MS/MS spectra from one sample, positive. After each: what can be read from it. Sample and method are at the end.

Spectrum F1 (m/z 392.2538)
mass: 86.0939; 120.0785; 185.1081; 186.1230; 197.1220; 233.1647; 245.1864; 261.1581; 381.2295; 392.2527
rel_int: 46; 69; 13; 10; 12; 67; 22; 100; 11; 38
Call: Likely formula C21H33N3O4 ([M+H]+, ion C21H34N3O4+). It comes off at 216 s.
Ranked candidates for C21H33N3O4 [M+H]+: 20% Phe-Ile-Leu, CCC(C)C(NC(=O)C(N)Cc1ccccc1)C(=O)NC(CC(C)C)C(=O)O | 19% Phe-Leu-Leu, CC(C)CC(NC(=O)C(CC(C)C)NC(=O)C(N)Cc1ccccc1)C(=O)O | 8% Leu-Phe-Leu, CC(C)CC(N)C(=O)NC(Cc1ccccc1)C(=O)NC(CC(C)C)C(=O)O | 6% Phe-Leu-Ile, CCC(C)C(NC(=O)C(CC(C)C)NC(=O)C(N)Cc1ccccc1)C(=O)O | 4% Phe-Ile-Ile, CCC(C)C(NC(=O)C(NC(=O)C(N)Cc1ccccc1)C(C)CC)C(=O)O | 43% other
Annotated peaks: 392.2527 C21H34N3O4+ (precursor) | 261.1581 C15H21N2O2+ | 245.1864 C15H23N3+• | 233.1647 C14H21N2O+ | 186.1230 C8H16N3O2+

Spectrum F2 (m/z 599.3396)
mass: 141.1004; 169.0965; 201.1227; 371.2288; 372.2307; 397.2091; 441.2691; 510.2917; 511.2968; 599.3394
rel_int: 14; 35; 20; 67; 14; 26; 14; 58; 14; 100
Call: Likely formula C27H46N6O9 ([M+H]+, ion C27H47N6O9+). Class: Polypeptides. It comes off at 177 s.
Annotated peaks: 599.3394 C27H47N6O9+ (precursor) | 510.2917 C24H40N5O7+ (loss of C3H7NO2) | 441.2691 C21H37N4O6+ | 397.2091 C20H31NO7+• | 201.1227 C9H17N2O3+ | 169.0965 C8H13N2O2+

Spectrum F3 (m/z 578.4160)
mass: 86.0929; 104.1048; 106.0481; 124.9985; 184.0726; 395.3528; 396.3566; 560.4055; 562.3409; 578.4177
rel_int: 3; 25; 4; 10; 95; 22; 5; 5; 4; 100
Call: [M+H]+ of LPC 22:1, C30H60NO7P. It comes off at 576 s.
Annotated peaks: 578.4177 C30H61NO7P+ (precursor) | 560.4055 C30H59NO6P+ (loss of H2O) | 395.3528 C28H45N+• | 184.0726 C5H15NO4P+ | 124.9985 C2H6O4P+

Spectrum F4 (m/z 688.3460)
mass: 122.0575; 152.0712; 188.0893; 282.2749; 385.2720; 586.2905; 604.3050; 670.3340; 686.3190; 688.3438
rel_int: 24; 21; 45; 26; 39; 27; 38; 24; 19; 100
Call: Best formula C38H46FN5O6 as [M+H]+; not identified further. It comes off at 424 s.
Annotated peaks: 688.3438 C38H47FN5O6+ (precursor) | 670.3340 C38H45FN5O5+ (loss of H2O) | 152.0712 C5H11FNO3+

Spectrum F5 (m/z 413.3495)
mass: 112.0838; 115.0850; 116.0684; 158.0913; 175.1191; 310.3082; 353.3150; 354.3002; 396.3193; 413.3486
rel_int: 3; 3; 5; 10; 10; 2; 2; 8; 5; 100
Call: Level 3: C22H44N4O3 | [M+H]+ | C16:0 N-Acyl Arginine or isomer | CCCCCCCCCCCCCCCC(=O)NC(CCCN=C(N)N)C(=O)O Chain, branch and double-bond positions are not determined. It comes off at 434 s.
Annotated peaks: 413.3486 C22H45N4O3+ (precursor) | 396.3193 C22H42N3O3+ (loss of NH3) | 354.3002 C21H40NO3+ (loss of CH5N3) | 353.3150 C21H41N2O2+ (loss of CH4N2O) | 310.3082 C20H40NO+ | 158.0913 C6H12N3O2+

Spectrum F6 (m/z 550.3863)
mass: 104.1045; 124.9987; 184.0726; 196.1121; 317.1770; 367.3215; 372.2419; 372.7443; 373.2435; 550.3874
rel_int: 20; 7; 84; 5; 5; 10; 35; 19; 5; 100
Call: [M+H]+ of C28H56NO7P. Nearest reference: LPC 20:1; the fit is partial. It comes off at 517 s.
Annotated peaks: 550.3874 C28H57NO7P+ (precursor) | 367.3215 C26H41N+• | 184.0726 C5H15NO4P+ | 124.9987 C2H6O4P+

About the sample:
Sample origin: Mus musculus
Instrument: maXis
Preparation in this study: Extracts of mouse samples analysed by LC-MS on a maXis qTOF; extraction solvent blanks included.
Sample metadata: model: MUP-uPA; genotype: Iga knockout
Title: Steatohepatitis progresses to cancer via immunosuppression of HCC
Keywords: HCC, NAFLD, NASH
